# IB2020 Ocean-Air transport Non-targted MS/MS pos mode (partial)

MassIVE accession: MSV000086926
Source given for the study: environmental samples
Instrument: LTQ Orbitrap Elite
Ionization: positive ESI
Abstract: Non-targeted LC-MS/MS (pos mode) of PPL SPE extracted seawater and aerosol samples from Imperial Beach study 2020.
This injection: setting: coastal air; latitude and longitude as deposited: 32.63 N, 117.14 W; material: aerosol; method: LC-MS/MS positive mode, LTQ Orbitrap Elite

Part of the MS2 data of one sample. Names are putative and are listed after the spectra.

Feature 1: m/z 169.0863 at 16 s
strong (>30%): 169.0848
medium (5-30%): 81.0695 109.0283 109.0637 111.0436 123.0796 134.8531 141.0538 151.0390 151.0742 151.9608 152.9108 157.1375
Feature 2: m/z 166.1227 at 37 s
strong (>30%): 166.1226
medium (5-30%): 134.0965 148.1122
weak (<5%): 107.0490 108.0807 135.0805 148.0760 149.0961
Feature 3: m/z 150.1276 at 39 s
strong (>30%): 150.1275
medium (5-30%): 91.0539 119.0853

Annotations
1 (169.0863): Ion formula C9H13O3+; adduct and structure open.
Fragment ions: 169.0848 C9H13O3+ precursor; 151.0742 C9H11O2+ (H2O lost); 141.0538 C7H9O3+ (C2H4 lost); 123.0796 C8H11O+ (CH2O2 lost); 111.0436 C6H7O2+ (C3H6O lost); 109.0637 C7H9O+ (C2H4O2 lost); 109.0283 C6H5O2+ (C3H8O lost); 81.0695 C6H9+ (C3H4O3 lost)
Candidates for C9H12O3 [M+H]+, with the chance of each: Furfuryl butyrate, CCCC(=O)OCc1ccco1 0.22; other 0.78
2 (166.1227): Ion formula C10H16NO+; adduct and structure open.
Fragment ions: 166.1226 C10H16NO+ precursor; 149.0961 C10H13O+ (NH3 lost); 148.1122 C10H14N+ (H2O lost); 135.0805 C9H11O+ (CH5N lost); 134.0965 C9H12N+ (CH4O lost); 108.0807 C7H10N+ (C3H6O lost); 107.0490 C7H7O+ (C3H9N lost)
3 (150.1276): Ion formula C10H16N+; adduct and structure open. Likely class: Benzene and substituted derivatives. Confidence 1.00.
Fragment ions: 150.1275 C10H16N+ precursor; 119.0853 C9H11+ (CH5N lost); 91.0539 C7H7+ (C3H9N lost)
